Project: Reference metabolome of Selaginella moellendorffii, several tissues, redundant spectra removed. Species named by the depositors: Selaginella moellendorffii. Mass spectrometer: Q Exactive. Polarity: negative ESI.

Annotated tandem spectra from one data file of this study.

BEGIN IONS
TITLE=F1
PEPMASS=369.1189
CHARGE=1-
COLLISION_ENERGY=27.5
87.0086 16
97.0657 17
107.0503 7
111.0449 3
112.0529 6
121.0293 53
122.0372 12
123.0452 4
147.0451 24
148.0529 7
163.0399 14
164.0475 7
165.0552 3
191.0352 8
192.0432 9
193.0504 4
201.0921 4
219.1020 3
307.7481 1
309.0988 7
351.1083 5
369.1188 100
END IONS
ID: Composition C17H21O9-; not identified further.
Fragment ions: 87.0086 C3H3O3-; 97.0657 C6H9O-; 107.0503 C7H7O-; 111.0449 C6H7O2-; 121.0293 C7H5O2-; 122.0372 C7H6O2-•; 123.0452 C7H7O2-; 147.0451 C9H7O2-; 148.0529 C9H8O2-•; 163.0399 C9H7O3-; 164.0475 C9H8O3-•; 165.0552 C9H9O3-; 191.0352 C10H7O4-; 192.0432 C10H8O4-•; 193.0504 C10H9O4-; 201.0921 C13H13O2-; 309.0988 C15H17O7- (loss of C2H4O2); 351.1083 C17H19O8- (loss of H2O); 369.1188 precursor

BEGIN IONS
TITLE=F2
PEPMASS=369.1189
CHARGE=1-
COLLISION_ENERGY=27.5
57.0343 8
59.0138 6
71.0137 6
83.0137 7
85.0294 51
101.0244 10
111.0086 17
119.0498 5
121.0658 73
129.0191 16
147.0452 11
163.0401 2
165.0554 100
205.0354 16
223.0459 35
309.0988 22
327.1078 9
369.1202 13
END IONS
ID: Composition C17H21O9-; not identified further.
Fragment ions: 57.0343 C3H5O-; 59.0138 C2H3O2-; 71.0137 C3H3O2-; 83.0137 C4H3O2-; 85.0294 C4H5O2-; 101.0244 C4H5O3-; 111.0086 C5H3O3-; 119.0498 C8H7O-; 121.0658 C8H9O-; 129.0191 C5H5O4-; 147.0452 C9H7O2-; 165.0554 C9H9O3-; 205.0354 C7H9O7-; 223.0459 C7H11O8-; 309.0988 C15H17O7- (loss of C2H4O2); 369.1202 precursor

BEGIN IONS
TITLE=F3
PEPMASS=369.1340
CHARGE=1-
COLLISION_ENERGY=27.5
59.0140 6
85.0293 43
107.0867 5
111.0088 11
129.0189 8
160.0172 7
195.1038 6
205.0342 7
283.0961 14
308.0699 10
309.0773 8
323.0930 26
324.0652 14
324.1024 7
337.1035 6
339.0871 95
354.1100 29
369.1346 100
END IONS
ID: Ion C21H21O6-, likely [M-H]- of C21H22O6; structure open.
Possible structures for C21H22O6 [M-H]- (probability): COc1ccc(C=CC(=O)C=Cc2cc(OC)c(OC)c(OC)c2)cc1O: 0.05; COc1cc2c(cc1OC)C(=O)C(=Cc1ccc(OC)c(OC)c1OC)C2: 0.05; COc1cc(OC)c(OC)cc1C=C1Cc2cc(OC)c(OC)cc2C1=O: 0.04; something else: 0.86
Fragment ions: 59.0140 C2H3O2-; 85.0293 C4H5O2-; 107.0867 C8H11-; 111.0088 C5H3O3-; 129.0189 C5H5O4-; 195.1038 C11H15O3-; 308.0699 C18H12O5-•; 309.0773 C18H13O5- (loss of C3H8O); 323.0930 C19H15O5- (loss of C2H6O); 339.0871 C19H15O6- (loss of C2H6); 369.1346 precursor

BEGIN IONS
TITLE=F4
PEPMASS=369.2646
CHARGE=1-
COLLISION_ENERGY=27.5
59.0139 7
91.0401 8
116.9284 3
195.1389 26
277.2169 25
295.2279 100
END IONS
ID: Composition C21H37O5-; not identified further.
Fragment ions: 59.0139 C2H3O2-; 91.0401 C3H7O3-; 195.1389 C12H19O2-; 277.2169 C18H29O2- (loss of C3H8O3); 295.2279 C18H31O3- (loss of C3H6O2)

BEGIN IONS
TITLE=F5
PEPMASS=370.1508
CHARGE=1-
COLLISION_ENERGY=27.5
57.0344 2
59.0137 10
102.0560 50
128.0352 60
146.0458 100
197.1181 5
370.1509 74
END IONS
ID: Ion C17H24NO8-, likely [M-H]- of C17H25NO8; structure open. Likely class: Carboxylic acids and derivatives.
Fragment ions: 59.0137 C2H3O2-; 102.0560 C4H8NO2-; 128.0352 C5H6NO3-; 146.0458 C5H8NO4-; 197.1181 C11H17O3-; 370.1509 precursor

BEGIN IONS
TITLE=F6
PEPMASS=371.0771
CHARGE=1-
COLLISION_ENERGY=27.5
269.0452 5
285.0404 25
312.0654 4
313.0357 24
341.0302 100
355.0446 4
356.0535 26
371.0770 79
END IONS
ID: Ion C19H15O8-, likely [M-H]- of C19H16O8; structure open.
Fragment ions: 269.0452 C15H9O5-; 285.0404 C15H9O6- (loss of C4H6O2); 313.0357 C16H9O7- (loss of C3H6O); 341.0302 C17H9O8- (loss of C2H6); 356.0535 C18H12O8-•; 371.0770 precursor

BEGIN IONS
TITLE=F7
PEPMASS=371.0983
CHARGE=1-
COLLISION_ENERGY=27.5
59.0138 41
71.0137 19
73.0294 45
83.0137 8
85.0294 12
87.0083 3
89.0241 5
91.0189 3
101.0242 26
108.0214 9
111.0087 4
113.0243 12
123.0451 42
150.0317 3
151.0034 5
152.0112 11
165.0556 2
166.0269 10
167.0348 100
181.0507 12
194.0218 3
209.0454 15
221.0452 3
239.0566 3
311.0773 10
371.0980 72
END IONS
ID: Ion C16H19O10-, likely [M-H]- of C16H20O10; structure open. Likely class: Tannins.
Fragment ions: 59.0138 C2H3O2-; 71.0137 C3H3O2-; 73.0294 C3H5O2-; 83.0137 C4H3O2-; 85.0294 C4H5O2-; 89.0241 C3H5O3-; 101.0242 C4H5O3-; 111.0087 C5H3O3-; 113.0243 C5H5O3-; 123.0451 C7H7O2-; 152.0112 C7H4O4-•; 166.0269 C8H6O4-•; 167.0348 C8H7O4-; 181.0507 C9H9O4-; 209.0454 C10H9O5-; 311.0773 C14H15O8- (loss of C2H4O2); 371.0980 precursor

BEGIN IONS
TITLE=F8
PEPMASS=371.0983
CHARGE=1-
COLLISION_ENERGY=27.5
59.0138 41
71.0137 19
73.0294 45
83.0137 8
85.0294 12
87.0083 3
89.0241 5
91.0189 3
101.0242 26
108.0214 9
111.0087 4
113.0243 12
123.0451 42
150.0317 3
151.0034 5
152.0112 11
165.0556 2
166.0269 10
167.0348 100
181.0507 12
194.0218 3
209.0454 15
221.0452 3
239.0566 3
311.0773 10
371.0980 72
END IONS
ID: Ion C16H19O10-, likely [M-H]- of C16H20O10; structure open. Likely class: Tannins.
Fragment ions: 59.0138 C2H3O2-; 71.0137 C3H3O2-; 73.0294 C3H5O2-; 83.0137 C4H3O2-; 85.0294 C4H5O2-; 89.0241 C3H5O3-; 101.0242 C4H5O3-; 111.0087 C5H3O3-; 113.0243 C5H5O3-; 123.0451 C7H7O2-; 152.0112 C7H4O4-•; 166.0269 C8H6O4-•; 167.0348 C8H7O4-; 181.0507 C9H9O4-; 209.0454 C10H9O5-; 311.0773 C14H15O8- (loss of C2H4O2); 371.0980 precursor

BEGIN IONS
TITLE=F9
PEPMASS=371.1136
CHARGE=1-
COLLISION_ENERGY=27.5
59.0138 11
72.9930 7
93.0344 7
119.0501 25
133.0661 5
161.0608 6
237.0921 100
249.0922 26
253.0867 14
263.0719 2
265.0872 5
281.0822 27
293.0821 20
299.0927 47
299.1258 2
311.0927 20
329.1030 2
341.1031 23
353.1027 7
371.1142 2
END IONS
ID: Composition C20H19O7-; not identified further.
Fragment ions: 59.0138 C2H3O2-; 72.9930 C2HO3-; 93.0344 C6H5O-; 119.0501 C8H7O-; 133.0661 C9H9O-; 161.0608 C10H9O2-; 237.0921 C16H13O2-; 249.0922 C17H13O2-; 253.0867 C16H13O3-; 265.0872 C17H13O3-; 281.0822 C17H13O4- (loss of C3H6O3); 293.0821 C18H13O4- (loss of C2H6O3); 299.0927 C17H15O5- (loss of C3H4O2); 311.0927 C18H15O5- (loss of C2H4O2); 341.1031 C19H17O6- (loss of CH2O); 353.1027 C20H17O6- (loss of H2O); 371.1142 precursor

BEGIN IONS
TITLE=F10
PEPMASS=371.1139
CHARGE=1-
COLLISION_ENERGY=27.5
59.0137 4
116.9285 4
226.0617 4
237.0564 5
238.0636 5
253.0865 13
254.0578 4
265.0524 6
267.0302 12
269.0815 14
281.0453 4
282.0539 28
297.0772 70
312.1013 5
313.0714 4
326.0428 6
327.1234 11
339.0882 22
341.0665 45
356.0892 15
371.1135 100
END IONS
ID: Composition C20H19O7-; not identified further.
Fragment ions: 59.0137 C2H3O2-; 237.0564 C15H9O3-; 253.0865 C16H13O3-; 269.0815 C16H13O4-; 281.0453 C16H9O5- (loss of C4H10O2); 282.0539 C16H10O5-•; 297.0772 C17H13O5- (loss of C3H6O2); 313.0714 C17H13O6- (loss of C3H6O); 327.1234 C19H19O5- (loss of CO2); 339.0882 C19H15O6- (loss of CH4O); 341.0665 C18H13O7- (loss of C2H6); 371.1135 precursor

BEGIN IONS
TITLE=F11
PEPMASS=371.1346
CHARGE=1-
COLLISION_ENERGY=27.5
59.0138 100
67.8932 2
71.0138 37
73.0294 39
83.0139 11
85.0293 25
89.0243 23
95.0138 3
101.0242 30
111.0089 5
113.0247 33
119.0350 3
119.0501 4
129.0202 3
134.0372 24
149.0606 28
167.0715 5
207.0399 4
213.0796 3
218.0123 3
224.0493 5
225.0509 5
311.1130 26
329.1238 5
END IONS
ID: Composition C17H23O9-; not identified further.
Fragment ions: 59.0138 C2H3O2-; 71.0138 C3H3O2-; 73.0294 C3H5O2-; 83.0139 C4H3O2-; 85.0293 C4H5O2-; 89.0243 C3H5O3-; 101.0242 C4H5O3-; 111.0089 C5H3O3-; 113.0247 C5H5O3-; 134.0372 C8H6O2-•; 149.0606 C9H9O2-; 167.0715 C9H11O3-; 329.1238 C15H21O8- (loss of C2H2O)

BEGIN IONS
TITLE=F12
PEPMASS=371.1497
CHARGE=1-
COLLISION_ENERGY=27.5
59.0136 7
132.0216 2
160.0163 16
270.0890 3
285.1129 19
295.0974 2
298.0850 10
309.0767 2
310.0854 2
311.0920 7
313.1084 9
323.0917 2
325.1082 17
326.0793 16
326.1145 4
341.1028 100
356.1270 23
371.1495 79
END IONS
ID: Ion C21H23O6-, likely [M-H]- of C21H24O6; structure open.
Fragment ions: 59.0136 C2H3O2-; 285.1129 C17H17O4- (loss of C4H6O2); 311.0920 C18H15O5- (loss of C3H8O); 313.1084 C18H17O5- (loss of C3H6O); 325.1082 C19H17O5- (loss of C2H6O); 341.1028 C19H17O6- (loss of C2H6); 356.1270 C20H20O6-•; 371.1495 precursor

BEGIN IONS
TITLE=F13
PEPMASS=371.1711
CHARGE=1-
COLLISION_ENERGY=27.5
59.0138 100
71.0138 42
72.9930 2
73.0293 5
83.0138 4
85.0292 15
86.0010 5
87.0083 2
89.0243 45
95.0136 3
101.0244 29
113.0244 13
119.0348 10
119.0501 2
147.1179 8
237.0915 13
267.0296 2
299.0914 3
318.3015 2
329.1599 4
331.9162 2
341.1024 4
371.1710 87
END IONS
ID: Ion C18H27O8-, likely [M-H]- of C18H28O8; structure open.
Fragment ions: 59.0138 C2H3O2-; 71.0138 C3H3O2-; 73.0293 C3H5O2-; 83.0138 C4H3O2-; 85.0292 C4H5O2-; 89.0243 C3H5O3-; 101.0244 C4H5O3-; 113.0244 C5H5O3-; 119.0348 C4H7O4-; 147.1179 C11H15-; 371.1710 precursor

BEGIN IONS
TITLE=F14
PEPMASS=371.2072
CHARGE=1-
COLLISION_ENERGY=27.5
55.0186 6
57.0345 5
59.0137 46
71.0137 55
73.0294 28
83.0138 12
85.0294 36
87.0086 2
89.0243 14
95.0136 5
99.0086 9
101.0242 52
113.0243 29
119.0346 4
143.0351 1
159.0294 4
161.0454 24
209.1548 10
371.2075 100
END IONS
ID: Ion C19H31O7-, likely [M-H]- of C19H32O7; structure open.
Fragment ions: 55.0186 C3H3O-; 57.0345 C3H5O-; 59.0137 C2H3O2-; 71.0137 C3H3O2-; 73.0294 C3H5O2-; 83.0138 C4H3O2-; 85.0294 C4H5O2-; 89.0243 C3H5O3-; 95.0136 C5H3O2-; 99.0086 C4H3O3-; 101.0242 C4H5O3-; 113.0243 C5H5O3-; 119.0346 C4H7O4-; 159.0294 C6H7O5-; 161.0454 C6H9O5-; 209.1548 C13H21O2-; 371.2075 precursor

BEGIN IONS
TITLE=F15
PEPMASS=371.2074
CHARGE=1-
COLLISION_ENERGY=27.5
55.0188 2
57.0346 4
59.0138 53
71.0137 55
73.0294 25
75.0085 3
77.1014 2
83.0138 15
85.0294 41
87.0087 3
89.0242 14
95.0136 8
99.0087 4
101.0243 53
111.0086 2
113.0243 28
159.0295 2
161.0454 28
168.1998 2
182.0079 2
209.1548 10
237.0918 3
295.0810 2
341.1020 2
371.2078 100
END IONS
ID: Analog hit: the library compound | CC(O)C=CC1C(C)C(OC2OC(CO)C(O)C(O)C2O)C(O)CC1(C)C | [M-H]- | delta -18.0106 | -H2O. That gives C19H31O7-. Likely change: water lost: an anhydro form, or an in-source dehydration ion of the same compound.
Fragment ions: 55.0188 C3H3O-; 57.0346 C3H5O-; 59.0138 C2H3O2-; 71.0137 C3H3O2-; 73.0294 C3H5O2-; 75.0085 C2H3O3-; 83.0138 C4H3O2-; 85.0294 C4H5O2-; 87.0087 C3H3O3-; 89.0242 C3H5O3-; 95.0136 C5H3O2-; 99.0087 C4H3O3-; 101.0243 C4H5O3-; 111.0086 C5H3O3-; 113.0243 C5H5O3-; 159.0295 C6H7O5-; 161.0454 C6H9O5-; 209.1548 C13H21O2-; 371.2078 precursor

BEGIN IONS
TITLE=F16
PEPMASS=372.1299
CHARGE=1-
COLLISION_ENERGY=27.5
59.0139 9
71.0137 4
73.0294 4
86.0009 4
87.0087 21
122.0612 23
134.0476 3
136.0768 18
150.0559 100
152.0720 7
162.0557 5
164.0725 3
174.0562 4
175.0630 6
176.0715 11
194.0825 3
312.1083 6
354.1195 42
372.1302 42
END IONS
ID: Ion C16H22NO9-, likely [M-H]- of C16H23NO9; structure open.
Fragment ions: 59.0139 C2H3O2-; 87.0087 C3H3O3-; 122.0612 C7H8NO-; 136.0768 C8H10NO-; 150.0559 C8H8NO2-; 152.0720 C8H10NO2-; 162.0557 C9H8NO2-; 176.0715 C10H10NO2-; 354.1195 C16H20NO8- (loss of H2O); 372.1302 precursor

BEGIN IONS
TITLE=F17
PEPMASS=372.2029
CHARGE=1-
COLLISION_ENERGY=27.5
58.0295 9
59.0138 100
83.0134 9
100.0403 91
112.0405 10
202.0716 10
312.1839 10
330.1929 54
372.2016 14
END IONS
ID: Composition C18H30NO7-; not identified further. Likely class: Organooxygen compounds.
Fragment ions: 58.0295 C2H4NO-; 59.0138 C2H3O2-; 83.0134 C4H3O2-; 100.0403 C4H6NO2-; 112.0405 C5H6NO2-; 202.0716 C8H12NO5-; 330.1929 C16H28NO6- (loss of C2H2O); 372.2016 precursor

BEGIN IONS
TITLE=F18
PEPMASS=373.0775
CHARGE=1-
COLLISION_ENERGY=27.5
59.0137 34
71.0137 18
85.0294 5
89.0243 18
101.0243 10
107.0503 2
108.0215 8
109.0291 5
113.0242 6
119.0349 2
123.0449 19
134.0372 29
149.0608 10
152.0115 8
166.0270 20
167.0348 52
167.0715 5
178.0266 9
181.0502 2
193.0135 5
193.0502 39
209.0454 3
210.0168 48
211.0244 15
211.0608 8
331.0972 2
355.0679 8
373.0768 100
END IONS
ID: Ion C15H17O11-, likely [M-H]- of C15H18O11; structure open.
Fragment ions: 59.0137 C2H3O2-; 71.0137 C3H3O2-; 85.0294 C4H5O2-; 89.0243 C3H5O3-; 101.0243 C4H5O3-; 108.0215 C6H4O2-•; 109.0291 C6H5O2-; 113.0242 C5H5O3-; 119.0349 C4H7O4-; 123.0449 C7H7O2-; 134.0372 C8H6O2-•; 149.0608 C9H9O2-; 152.0115 C7H4O4-•; 166.0270 C8H6O4-•; 167.0348 C8H7O4-; 167.0715 C9H11O3-; 178.0266 C9H6O4-•; 193.0502 C10H9O4-; 209.0454 C10H9O5-; 210.0168 C9H6O6-•; 211.0244 C9H7O6-; 211.0608 C10H11O5-; 355.0679 C15H15O10- (loss of H2O); 373.0768 precursor

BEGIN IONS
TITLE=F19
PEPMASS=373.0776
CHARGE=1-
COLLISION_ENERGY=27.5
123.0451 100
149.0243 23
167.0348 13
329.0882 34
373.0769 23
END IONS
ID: Tentative composition C15H17O11-.
Possible structures for C15H18O11 [M-H]- (probability): COC(=O)C(OC(=O)c1cc(O)c(C)c(O)c1)C(O)C(O)C(O)C(=O)O: 0.14; something else: 0.86
Fragment ions: 123.0451 C7H7O2-; 149.0243 C8H5O3-; 167.0348 C8H7O4-; 329.0882 C14H17O9- (loss of CO2); 373.0769 precursor

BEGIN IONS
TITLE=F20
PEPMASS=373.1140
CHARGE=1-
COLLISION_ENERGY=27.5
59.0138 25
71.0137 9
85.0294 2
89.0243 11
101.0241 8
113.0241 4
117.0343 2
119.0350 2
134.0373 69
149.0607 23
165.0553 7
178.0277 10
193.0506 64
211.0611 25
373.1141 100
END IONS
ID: Level 3: related to the [M-H]- ion of Hydroxytyrosol 1-O-glucoside, OCC1OC(OCCc2ccc(O)c(O)c2)C(O)C(O)C1O, with +C2H2O2 (+58.0055 Da). Formula C16H22O10, [M-H]-. The link is tentative.
Fragment ions: 59.0138 C2H3O2-; 71.0137 C3H3O2-; 85.0294 C4H5O2-; 89.0243 C3H5O3-; 101.0241 C4H5O3-; 113.0241 C5H5O3-; 117.0343 C8H5O-; 119.0350 C4H7O4-; 134.0373 C8H6O2-•; 149.0607 C9H9O2-; 165.0553 C9H9O3-; 193.0506 C10H9O4-; 211.0611 C10H11O5-; 373.1141 precursor

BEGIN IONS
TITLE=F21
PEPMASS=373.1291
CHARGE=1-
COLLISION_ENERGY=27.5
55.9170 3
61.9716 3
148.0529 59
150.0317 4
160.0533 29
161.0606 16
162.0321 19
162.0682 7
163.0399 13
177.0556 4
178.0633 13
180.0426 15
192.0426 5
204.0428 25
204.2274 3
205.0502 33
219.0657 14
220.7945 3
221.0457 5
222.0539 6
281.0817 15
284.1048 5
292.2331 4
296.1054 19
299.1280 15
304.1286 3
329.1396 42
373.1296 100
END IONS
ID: Composition C20H21O7-; not identified further.
Fragment ions: 148.0529 C9H8O2-•; 160.0533 C10H8O2-•; 161.0606 C10H9O2-; 162.0321 C9H6O3-•; 162.0682 C10H10O2-•; 163.0399 C9H7O3-; 177.0556 C10H9O3-; 178.0633 C10H10O3-•; 180.0426 C9H8O4-•; 204.0428 C11H8O4-•; 205.0502 C11H9O4-; 219.0657 C12H11O4-; 221.0457 C11H9O5-; 281.0817 C17H13O4- (loss of C3H8O3); 296.1054 C18H16O4-•; 329.1396 C19H21O5- (loss of CO2); 373.1296 precursor

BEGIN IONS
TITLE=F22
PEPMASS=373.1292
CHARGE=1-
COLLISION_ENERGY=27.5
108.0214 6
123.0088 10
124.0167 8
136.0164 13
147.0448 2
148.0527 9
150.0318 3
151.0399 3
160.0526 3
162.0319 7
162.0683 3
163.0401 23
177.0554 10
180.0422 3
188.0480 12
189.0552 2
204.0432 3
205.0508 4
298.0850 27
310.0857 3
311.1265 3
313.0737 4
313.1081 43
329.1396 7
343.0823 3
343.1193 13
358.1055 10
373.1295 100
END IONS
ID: Composition C20H21O7-; not identified further.
Fragment ions: 108.0214 C6H4O2-•; 124.0167 C6H4O3-•; 136.0164 C7H4O3-•; 147.0448 C9H7O2-; 148.0527 C9H8O2-•; 151.0399 C8H7O3-; 162.0319 C9H6O3-•; 163.0401 C9H7O3-; 177.0554 C10H9O3-; 188.0480 C11H8O3-•; 189.0552 C11H9O3-; 205.0508 C11H9O4-; 298.0850 C17H14O5-•; 313.1081 C18H17O5- (loss of C2H4O2); 329.1396 C19H21O5- (loss of CO2); 343.0823 C18H15O7- (loss of C2H6); 343.1193 C19H19O6- (loss of CH2O); 358.1055 C19H18O7-•; 373.1295 precursor
